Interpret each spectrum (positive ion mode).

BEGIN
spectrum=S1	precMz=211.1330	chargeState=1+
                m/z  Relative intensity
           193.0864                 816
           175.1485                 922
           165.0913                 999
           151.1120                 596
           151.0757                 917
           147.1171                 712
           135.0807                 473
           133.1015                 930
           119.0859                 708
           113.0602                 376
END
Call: Ion formula C12H19O3+; adduct and structure open. RT 762 s.
Fragment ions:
  165.0913 C10H13O2+
  151.1120 C10H15O+
  151.0757 C9H11O2+
  147.1171 C11H15+
  135.0807 C9H11O+
  133.1015 C10H13+
  119.0859 C9H11+
  113.0602 C6H9O2+

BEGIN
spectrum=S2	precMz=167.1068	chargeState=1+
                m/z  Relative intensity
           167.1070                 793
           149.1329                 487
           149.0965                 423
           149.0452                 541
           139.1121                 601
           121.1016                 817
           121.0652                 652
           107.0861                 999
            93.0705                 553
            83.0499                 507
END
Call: Ion C10H15O2+, likely [M+H]+ of C10H14O2; structure open. RT 751 s.
Fragment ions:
  167.1070 precursor
  149.0965 C10H13O+
  139.1121 C9H15O+
  121.1016 C9H13+
  121.0652 C8H9O+
  107.0861 C8H11+
  93.0705 C7H9+
  83.0499 C5H7O+

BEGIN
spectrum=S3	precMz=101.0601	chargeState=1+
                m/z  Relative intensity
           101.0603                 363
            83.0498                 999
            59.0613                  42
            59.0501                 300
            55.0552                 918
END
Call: Ion formula C5H9O2+; adduct and structure open. Likely class: Lactones. May be an in-source fragment. RT 763 s.
Fragment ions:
  101.0603 precursor
  83.0498 C5H7O+
  59.0501 C3H7O+
  55.0552 C4H7+

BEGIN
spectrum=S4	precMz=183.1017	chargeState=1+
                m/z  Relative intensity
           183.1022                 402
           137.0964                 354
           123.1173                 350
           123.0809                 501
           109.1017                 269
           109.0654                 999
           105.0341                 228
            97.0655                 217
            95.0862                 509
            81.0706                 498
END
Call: Ion formula C10H15O3+; adduct and structure open. RT 756 s.
Fragment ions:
  183.1022 precursor
  137.0964 C9H13O+
  123.0809 C8H11O+
  109.1017 C8H13+
  109.0654 C7H9O+
  105.0341 C7H5O+
  97.0655 C6H9O+
  95.0862 C7H11+
  81.0706 C6H9+

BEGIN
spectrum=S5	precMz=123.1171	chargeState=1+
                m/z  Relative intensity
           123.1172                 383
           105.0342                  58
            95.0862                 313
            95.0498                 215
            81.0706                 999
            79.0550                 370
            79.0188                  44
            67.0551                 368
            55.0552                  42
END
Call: Ion formula C9H15+; adduct and structure open. May be an in-source fragment. RT 761 s.
Fragment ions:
  123.1172 precursor
  95.0862 C7H11+
  81.0706 C6H9+
  79.0550 C6H7+
  67.0551 C5H7+
  55.0552 C4H7+

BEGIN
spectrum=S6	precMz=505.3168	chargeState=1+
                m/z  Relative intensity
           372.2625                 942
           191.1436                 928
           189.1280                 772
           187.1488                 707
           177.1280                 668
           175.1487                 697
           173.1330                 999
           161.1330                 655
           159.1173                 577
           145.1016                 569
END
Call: Ion C29H45O7+, likely [M+H]+ of C29H44O7; structure open. RT 752 s.
Fragment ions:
  191.1436 C13H19O+
  189.1280 C13H17O+
  187.1488 C14H19+
  177.1280 C12H17O+
  175.1487 C13H19+
  173.1330 C13H17+
  161.1330 C12H17+
  159.1173 C12H15+
  145.1016 C11H13+

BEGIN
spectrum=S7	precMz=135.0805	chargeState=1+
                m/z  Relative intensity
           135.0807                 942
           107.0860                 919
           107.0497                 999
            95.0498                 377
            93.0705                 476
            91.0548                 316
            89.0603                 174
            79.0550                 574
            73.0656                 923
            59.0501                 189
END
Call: Ion formula C9H11O+; adduct and structure open. RT 765 s.
Fragment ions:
  135.0807 precursor
  107.0860 C8H11+
  107.0497 C7H7O+
  95.0498 C6H7O+
  93.0705 C7H9+
  91.0548 C7H7+
  79.0550 C6H7+
  59.0501 C3H7O+

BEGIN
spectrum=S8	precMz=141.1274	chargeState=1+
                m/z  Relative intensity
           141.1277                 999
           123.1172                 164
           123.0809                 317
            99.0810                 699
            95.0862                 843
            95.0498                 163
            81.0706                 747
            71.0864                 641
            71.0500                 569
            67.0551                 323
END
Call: Ion formula C9H17O+; adduct and structure open. RT 763 s.
Fragment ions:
  141.1277 precursor
  123.1172 C9H15+
  99.0810 C6H11O+
  95.0862 C7H11+
  81.0706 C6H9+
  71.0864 C5H11+
  71.0500 C4H7O+
  67.0551 C5H7+

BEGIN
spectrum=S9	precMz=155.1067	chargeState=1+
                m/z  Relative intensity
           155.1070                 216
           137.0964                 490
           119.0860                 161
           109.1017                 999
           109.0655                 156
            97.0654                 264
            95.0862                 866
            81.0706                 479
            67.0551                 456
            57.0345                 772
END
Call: Ion formula C9H15O2+; adduct and structure open. RT 762 s.
Fragment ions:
  155.1070 precursor
  137.0964 C9H13O+
  119.0860 C9H11+
  109.1017 C8H13+
  109.0655 C7H9O+
  97.0654 C6H9O+
  95.0862 C7H11+
  81.0706 C6H9+
  67.0551 C5H7+
  57.0345 C3H5O+

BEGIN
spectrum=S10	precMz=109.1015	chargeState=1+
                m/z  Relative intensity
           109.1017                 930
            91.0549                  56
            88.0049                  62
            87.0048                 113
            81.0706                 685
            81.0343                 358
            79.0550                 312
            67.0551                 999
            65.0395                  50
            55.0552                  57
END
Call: Ion formula C8H13+; adduct and structure open. RT 763 s.
Fragment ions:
  109.1017 precursor
  81.0706 C6H9+
  79.0550 C6H7+
  67.0551 C5H7+
  65.0395 C5H5+
  55.0552 C4H7+

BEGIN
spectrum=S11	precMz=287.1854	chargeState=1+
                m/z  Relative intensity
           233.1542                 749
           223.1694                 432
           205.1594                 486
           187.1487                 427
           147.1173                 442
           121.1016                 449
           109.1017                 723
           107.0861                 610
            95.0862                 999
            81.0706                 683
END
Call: Ion C15H27O5+, likely [M+H]+ of C15H26O5; structure open. RT 764 s.
Fragment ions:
  233.1542 C15H21O2+
  223.1694 C14H23O2+
  205.1594 C14H21O+
  187.1487 C14H19+
  147.1173 C11H15+
  121.1016 C9H13+
  109.1017 C8H13+
  107.0861 C8H11+
  95.0862 C7H11+
  81.0706 C6H9+

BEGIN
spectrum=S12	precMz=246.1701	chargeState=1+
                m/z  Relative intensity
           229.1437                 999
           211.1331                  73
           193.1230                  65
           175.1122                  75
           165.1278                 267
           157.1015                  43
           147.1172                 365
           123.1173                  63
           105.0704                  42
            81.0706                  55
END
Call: Ion formula C12H24NO4+; adduct and structure open. Likely class: Fatty Acyls. RT 762 s.
Fragment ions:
  229.1437 C12H21O4+
  211.1331 C12H19O3+
  193.1230 C12H17O2+
  175.1122 C12H15O+
  165.1278 C11H17O+
  157.1015 C12H13+
  147.1172 C11H15+
  123.1173 C9H15+
  105.0704 C8H9+
  81.0706 C6H9+

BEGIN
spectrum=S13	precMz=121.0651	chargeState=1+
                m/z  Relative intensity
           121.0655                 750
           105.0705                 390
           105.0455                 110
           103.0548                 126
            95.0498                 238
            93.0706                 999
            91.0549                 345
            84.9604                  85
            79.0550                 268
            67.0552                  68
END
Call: Ion formula C8H9O+; adduct and structure open. Likely class: Benzene and substituted derivatives. RT 756 s.
Fragment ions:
  121.0655 precursor
  103.0548 C8H7+
  95.0498 C6H7O+
  93.0706 C7H9+
  91.0549 C7H7+
  79.0550 C6H7+
  67.0552 C5H7+

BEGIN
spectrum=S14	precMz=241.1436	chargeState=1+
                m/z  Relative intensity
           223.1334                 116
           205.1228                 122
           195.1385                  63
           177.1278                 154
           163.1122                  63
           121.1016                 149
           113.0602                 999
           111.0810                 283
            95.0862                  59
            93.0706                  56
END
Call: Ion C13H21O4+, likely [M+H]+ of C13H20O4; structure open. RT 757 s.
Fragment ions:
  223.1334 C13H19O3+
  205.1228 C13H17O2+
  195.1385 C12H19O2+
  177.1278 C12H17O+
  163.1122 C11H15O+
  121.1016 C9H13+
  113.0602 C6H9O2+
  111.0810 C7H11O+
  95.0862 C7H11+
  93.0706 C7H9+

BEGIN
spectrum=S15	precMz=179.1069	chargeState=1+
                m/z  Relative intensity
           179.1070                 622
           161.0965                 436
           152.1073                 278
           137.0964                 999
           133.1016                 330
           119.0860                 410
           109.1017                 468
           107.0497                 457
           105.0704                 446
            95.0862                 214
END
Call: Ion formula C11H15O2+; adduct and structure open. Likely class: Organooxygen compounds. RT 754 s.
Fragment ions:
  179.1070 precursor
  161.0965 C11H13O+
  137.0964 C9H13O+
  133.1016 C10H13+
  119.0860 C9H11+
  109.1017 C8H13+
  107.0497 C7H7O+
  105.0704 C8H9+
  95.0862 C7H11+

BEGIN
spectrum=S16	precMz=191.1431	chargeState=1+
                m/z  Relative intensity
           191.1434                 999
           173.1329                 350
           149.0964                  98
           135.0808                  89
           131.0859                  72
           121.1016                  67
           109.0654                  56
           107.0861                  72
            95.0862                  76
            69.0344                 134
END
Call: Ion formula C13H19O+; adduct and structure open. RT 757 s.
Fragment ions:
  191.1434 precursor
  173.1329 C13H17+
  149.0964 C10H13O+
  135.0808 C9H11O+
  131.0859 C10H11+
  121.1016 C9H13+
  109.0654 C7H9O+
  107.0861 C8H11+
  95.0862 C7H11+
  69.0344 C4H5O+

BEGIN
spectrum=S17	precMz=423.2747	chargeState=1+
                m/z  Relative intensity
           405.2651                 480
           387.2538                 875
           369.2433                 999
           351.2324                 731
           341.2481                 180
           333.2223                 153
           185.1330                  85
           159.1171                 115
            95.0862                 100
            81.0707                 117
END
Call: Level 3: related to the [M+H]+ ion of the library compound, CC(CCC(=O)O)C1CCC2C3C(=O)C(O)C4CC(O)CCC4(C)C3CCC12C, with +O (+15.9949 Da). Formula C24H38O6, [M+H]+. The scaffold is a hypothesis. RT 755 s.
Fragment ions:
  405.2651 C24H37O5+
  387.2538 C24H35O4+
  369.2433 C24H33O3+
  351.2324 C24H31O2+
  341.2481 C23H33O2+
  333.2223 C24H29O+
  185.1330 C14H17+
  159.1171 C12H15+
  95.0862 C7H11+
  81.0707 C6H9+

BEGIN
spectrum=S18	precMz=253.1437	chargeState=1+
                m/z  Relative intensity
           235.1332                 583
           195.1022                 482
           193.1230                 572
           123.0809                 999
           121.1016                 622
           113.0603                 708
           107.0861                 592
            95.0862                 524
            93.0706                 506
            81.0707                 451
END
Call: Ion formula C14H21O4+; adduct and structure open. RT 753 s.
Fragment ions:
  235.1332 C14H19O3+
  195.1022 C11H15O3+
  193.1230 C12H17O2+
  123.0809 C8H11O+
  121.1016 C9H13+
  113.0603 C6H9O2+
  107.0861 C8H11+
  95.0862 C7H11+
  93.0706 C7H9+
  81.0707 C6H9+

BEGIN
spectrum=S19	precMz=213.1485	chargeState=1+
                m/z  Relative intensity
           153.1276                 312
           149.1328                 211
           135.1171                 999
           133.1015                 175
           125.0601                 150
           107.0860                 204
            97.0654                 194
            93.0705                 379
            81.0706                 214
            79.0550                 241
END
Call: Ion formula C12H21O3+; adduct and structure open. RT 749 s.
Fragment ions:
  153.1276 C10H17O+
  149.1328 C11H17+
  135.1171 C10H15+
  133.1015 C10H13+
  125.0601 C7H9O2+
  107.0860 C8H11+
  97.0654 C6H9O+
  93.0705 C7H9+
  81.0706 C6H9+
  79.0550 C6H7+

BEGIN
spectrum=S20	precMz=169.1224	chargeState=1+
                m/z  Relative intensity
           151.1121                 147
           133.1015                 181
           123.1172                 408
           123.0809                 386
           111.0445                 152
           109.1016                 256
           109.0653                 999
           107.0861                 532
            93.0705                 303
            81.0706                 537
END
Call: Ion formula C10H17O2+; adduct and structure open. RT 751 s.
Fragment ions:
  151.1121 C10H15O+
  133.1015 C10H13+
  123.1172 C9H15+
  123.0809 C8H11O+
  111.0445 C6H7O2+
  109.1016 C8H13+
  109.0653 C7H9O+
  107.0861 C8H11+
  93.0705 C7H9+
  81.0706 C6H9+

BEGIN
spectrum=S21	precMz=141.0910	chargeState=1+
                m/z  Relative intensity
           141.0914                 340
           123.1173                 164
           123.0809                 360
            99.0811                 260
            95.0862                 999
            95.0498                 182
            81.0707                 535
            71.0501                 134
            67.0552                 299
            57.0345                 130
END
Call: Ion formula C8H13O2+; adduct and structure open. RT 757 s.
Fragment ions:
  141.0914 precursor
  123.0809 C8H11O+
  99.0811 C6H11O+
  95.0862 C7H11+
  95.0498 C6H7O+
  81.0707 C6H9+
  71.0501 C4H7O+
  67.0552 C5H7+
  57.0345 C3H5O+

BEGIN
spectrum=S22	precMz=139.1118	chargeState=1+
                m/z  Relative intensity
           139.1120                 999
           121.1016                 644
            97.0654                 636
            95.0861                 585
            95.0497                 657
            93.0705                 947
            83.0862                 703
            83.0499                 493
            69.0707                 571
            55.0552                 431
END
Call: Ion formula C9H15O+; adduct and structure open. RT 759 s.
Fragment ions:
  139.1120 precursor
  121.1016 C9H13+
  97.0654 C6H9O+
  95.0861 C7H11+
  95.0497 C6H7O+
  93.0705 C7H9+
  83.0862 C6H11+
  83.0499 C5H7O+
  69.0707 C5H9+
  55.0552 C4H7+

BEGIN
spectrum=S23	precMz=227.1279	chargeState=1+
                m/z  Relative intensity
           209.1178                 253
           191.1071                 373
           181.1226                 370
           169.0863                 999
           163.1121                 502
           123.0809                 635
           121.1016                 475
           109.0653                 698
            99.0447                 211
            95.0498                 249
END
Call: Ion C12H19O4+, likely [M+H]+ of C12H18O4; structure open. RT 756 s.
Fragment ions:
  209.1178 C12H17O3+
  191.1071 C12H15O2+
  181.1226 C11H17O2+
  169.0863 C9H13O3+
  163.1121 C11H15O+
  123.0809 C8H11O+
  121.1016 C9H13+
  109.0653 C7H9O+
  99.0447 C5H7O2+
  95.0498 C6H7O+

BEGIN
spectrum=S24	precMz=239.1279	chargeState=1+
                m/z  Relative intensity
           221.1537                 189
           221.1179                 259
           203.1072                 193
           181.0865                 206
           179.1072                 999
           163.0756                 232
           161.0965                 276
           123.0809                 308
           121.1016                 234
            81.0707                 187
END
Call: Ion formula C13H19O4+; adduct and structure open. RT 759 s.
Fragment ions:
  221.1179 C13H17O3+
  203.1072 C13H15O2+
  181.0865 C10H13O3+
  179.1072 C11H15O2+
  163.0756 C10H11O2+
  161.0965 C11H13O+
  123.0809 C8H11O+
  121.1016 C9H13+
  81.0707 C6H9+

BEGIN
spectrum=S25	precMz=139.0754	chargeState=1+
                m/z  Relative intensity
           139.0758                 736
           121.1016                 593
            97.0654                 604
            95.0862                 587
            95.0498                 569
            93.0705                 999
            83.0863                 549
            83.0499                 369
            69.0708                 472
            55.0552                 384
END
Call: Ion C8H11O2+, likely [M+H]+ of C8H10O2; structure open. RT 753 s.
Fragment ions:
  139.0758 precursor
  97.0654 C6H9O+
  95.0862 C7H11+
  95.0498 C6H7O+
  93.0705 C7H9+
  83.0863 C6H11+
  83.0499 C5H7O+
  69.0708 C5H9+
  55.0552 C4H7+

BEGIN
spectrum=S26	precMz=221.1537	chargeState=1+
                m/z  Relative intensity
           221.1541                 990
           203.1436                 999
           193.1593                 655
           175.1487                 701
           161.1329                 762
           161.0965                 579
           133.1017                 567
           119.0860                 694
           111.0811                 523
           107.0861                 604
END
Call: Ion formula C14H21O2+; adduct and structure open. RT 751 s.
Fragment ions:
  221.1541 precursor
  203.1436 C14H19O+
  193.1593 C13H21O+
  175.1487 C13H19+
  161.1329 C12H17+
  161.0965 C11H13O+
  133.1017 C10H13+
  119.0860 C9H11+
  111.0811 C7H11O+
  107.0861 C8H11+

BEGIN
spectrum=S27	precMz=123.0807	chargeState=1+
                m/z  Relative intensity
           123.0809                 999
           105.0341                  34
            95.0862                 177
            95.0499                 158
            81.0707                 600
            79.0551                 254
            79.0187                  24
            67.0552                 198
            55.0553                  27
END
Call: Ion formula C8H11O+; adduct and structure open. RT 752 s.
Fragment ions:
  123.0809 precursor
  95.0862 C7H11+
  95.0499 C6H7O+
  81.0707 C6H9+
  79.0551 C6H7+
  79.0187 C5H3O+
  67.0552 C5H7+
  55.0553 C4H7+

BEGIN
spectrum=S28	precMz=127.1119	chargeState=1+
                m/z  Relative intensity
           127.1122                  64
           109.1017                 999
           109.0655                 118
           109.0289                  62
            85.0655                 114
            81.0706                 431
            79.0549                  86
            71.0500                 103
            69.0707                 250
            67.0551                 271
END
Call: Ion C8H15O+, likely [M+H]+ of C8H14O; structure open. RT 758 s.
Fragment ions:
  127.1122 precursor
  109.1017 C8H13+
  85.0655 C5H9O+
  81.0706 C6H9+
  79.0549 C6H7+
  71.0500 C4H7O+
  69.0707 C5H9+
  67.0551 C5H7+

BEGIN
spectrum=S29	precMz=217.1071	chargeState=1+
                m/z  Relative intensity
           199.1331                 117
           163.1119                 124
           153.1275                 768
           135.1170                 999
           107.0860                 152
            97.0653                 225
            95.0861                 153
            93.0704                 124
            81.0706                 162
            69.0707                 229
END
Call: Formula C10H16O5 ([M+H]+), rings plus double bonds: 3. No structure assigned. RT 759 s.
Fragment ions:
  107.0860 C8H11+
  97.0653 C6H9O+
  95.0861 C7H11+
  93.0704 C7H9+
  81.0706 C6H9+
  69.0707 C5H9+

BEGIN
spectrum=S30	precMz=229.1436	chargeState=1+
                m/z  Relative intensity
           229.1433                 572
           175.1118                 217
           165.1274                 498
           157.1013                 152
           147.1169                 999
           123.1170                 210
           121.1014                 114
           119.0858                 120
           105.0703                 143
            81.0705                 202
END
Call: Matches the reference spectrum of FA 12:2;O2: C12H20O4, ion [M+H]+. Only the carbons, unsaturation and extra oxygens of the chain are known. Compound class: fatty acid. RT 761 s.
Fragment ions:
  229.1433 precursor
  175.1118 C12H15O+
  165.1274 C11H17O+
  157.1013 C12H13+
  147.1169 C11H15+
  123.1170 C9H15+
  121.1014 C9H13+
  119.0858 C9H11+
  105.0703 C8H9+
  81.0705 C6H9+

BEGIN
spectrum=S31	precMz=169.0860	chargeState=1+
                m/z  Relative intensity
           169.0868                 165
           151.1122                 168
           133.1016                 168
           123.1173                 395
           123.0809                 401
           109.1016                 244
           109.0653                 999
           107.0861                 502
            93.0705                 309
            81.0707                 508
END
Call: Ion formula C9H13O3+; adduct and structure open. RT 751 s.
Fragment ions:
  169.0868 precursor
  123.0809 C8H11O+
  109.0653 C7H9O+
  107.0861 C8H11+
  93.0705 C7H9+
  81.0707 C6H9+

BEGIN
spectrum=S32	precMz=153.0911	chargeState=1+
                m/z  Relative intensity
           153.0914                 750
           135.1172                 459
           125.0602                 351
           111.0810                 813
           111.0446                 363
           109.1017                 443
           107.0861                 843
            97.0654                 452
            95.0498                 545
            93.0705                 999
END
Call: Ion formula C9H13O2+; adduct and structure open. RT 756 s.
Fragment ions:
  153.0914 precursor
  125.0602 C7H9O2+
  111.0810 C7H11O+
  111.0446 C6H7O2+
  109.1017 C8H13+
  107.0861 C8H11+
  97.0654 C6H9O+
  95.0498 C6H7O+
  93.0705 C7H9+

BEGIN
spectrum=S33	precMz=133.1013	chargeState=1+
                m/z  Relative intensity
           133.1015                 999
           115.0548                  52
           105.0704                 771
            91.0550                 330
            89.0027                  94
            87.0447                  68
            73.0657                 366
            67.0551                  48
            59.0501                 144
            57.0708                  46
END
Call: Ion formula C10H13+; adduct and structure open. RT 764 s.
Fragment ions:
  133.1015 precursor
  105.0704 C8H9+
  91.0550 C7H7+
  67.0551 C5H7+
  57.0708 C4H9+

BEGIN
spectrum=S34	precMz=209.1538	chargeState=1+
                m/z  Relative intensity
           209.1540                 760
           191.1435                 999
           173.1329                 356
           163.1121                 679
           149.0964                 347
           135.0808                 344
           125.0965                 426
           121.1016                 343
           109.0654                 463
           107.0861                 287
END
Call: Ion formula C13H21O2+; adduct and structure open. RT 762 s.
Fragment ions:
  209.1540 precursor
  191.1435 C13H19O+
  173.1329 C13H17+
  163.1121 C11H15O+
  149.0964 C10H13O+
  135.0808 C9H11O+
  125.0965 C8H13O+
  121.1016 C9H13+
  109.0654 C7H9O+
  107.0861 C8H11+

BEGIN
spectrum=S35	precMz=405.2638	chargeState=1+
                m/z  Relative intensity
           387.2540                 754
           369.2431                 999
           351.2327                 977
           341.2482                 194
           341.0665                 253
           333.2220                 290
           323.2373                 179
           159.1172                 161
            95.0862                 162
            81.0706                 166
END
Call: Ion formula C24H37O5+; adduct and structure open. Likely class: Steroids and steroid derivatives. RT 754 s.
Fragment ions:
  387.2540 C24H35O4+
  369.2431 C24H33O3+
  351.2327 C24H31O2+
  341.2482 C23H33O2+
  333.2220 C24H29O+
  323.2373 C23H31O+
  159.1172 C12H15+
  95.0862 C7H11+
  81.0706 C6H9+

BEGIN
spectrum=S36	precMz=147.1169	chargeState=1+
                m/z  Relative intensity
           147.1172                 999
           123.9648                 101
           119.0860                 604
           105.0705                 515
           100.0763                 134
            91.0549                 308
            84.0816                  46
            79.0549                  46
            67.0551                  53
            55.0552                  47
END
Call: Ion formula C11H15+; adduct and structure open. May be an in-source fragment. RT 762 s.
Fragment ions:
  147.1172 precursor
  119.0860 C9H11+
  105.0705 C8H9+
  91.0549 C7H7+
  79.0549 C6H7+
  67.0551 C5H7+
  55.0552 C4H7+

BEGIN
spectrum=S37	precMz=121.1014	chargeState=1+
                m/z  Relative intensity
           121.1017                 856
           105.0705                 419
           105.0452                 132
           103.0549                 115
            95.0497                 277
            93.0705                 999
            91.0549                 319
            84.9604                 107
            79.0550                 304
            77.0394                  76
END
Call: Ion formula C9H13+; adduct and structure open. RT 758 s.
Fragment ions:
  121.1017 precursor
  105.0705 C8H9+
  93.0705 C7H9+
  91.0549 C7H7+
  79.0550 C6H7+
  77.0394 C6H5+
Candidates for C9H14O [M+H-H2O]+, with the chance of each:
  2-methylocta-3,5,7-trien-2-ol, C=CC=CC=CC(C)(C)O: 6%
  nona-3,5,7-trien-2-ol, CC=CC=CC=CC(C)O: 6%
  2,6-dimethylhept-5-en-3-yn-2-ol, CC(C)=CC#CC(C)(C)O: 4%
  none of these: 84%

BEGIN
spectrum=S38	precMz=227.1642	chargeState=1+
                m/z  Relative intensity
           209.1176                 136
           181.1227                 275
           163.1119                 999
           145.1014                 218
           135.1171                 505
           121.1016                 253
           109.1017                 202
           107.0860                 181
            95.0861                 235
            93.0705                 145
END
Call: Ion C13H23O3+, likely [M+H]+ of C13H22O3; structure open. RT 749 s.
Fragment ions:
  181.1227 C11H17O2+
  163.1119 C11H15O+
  145.1014 C11H13+
  135.1171 C10H15+
  121.1016 C9H13+
  109.1017 C8H13+
  107.0860 C8H11+
  95.0861 C7H11+
  93.0705 C7H9+

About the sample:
Source: Mus musculus
Instrument: Q-Exactive
Study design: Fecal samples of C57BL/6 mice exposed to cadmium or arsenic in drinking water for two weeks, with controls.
Strain: C57BL/6
Material: feces
Medium: drinking water
Method: nanoLC Q-Exactive positive DDA
Time: 2 weeks exposure
Title: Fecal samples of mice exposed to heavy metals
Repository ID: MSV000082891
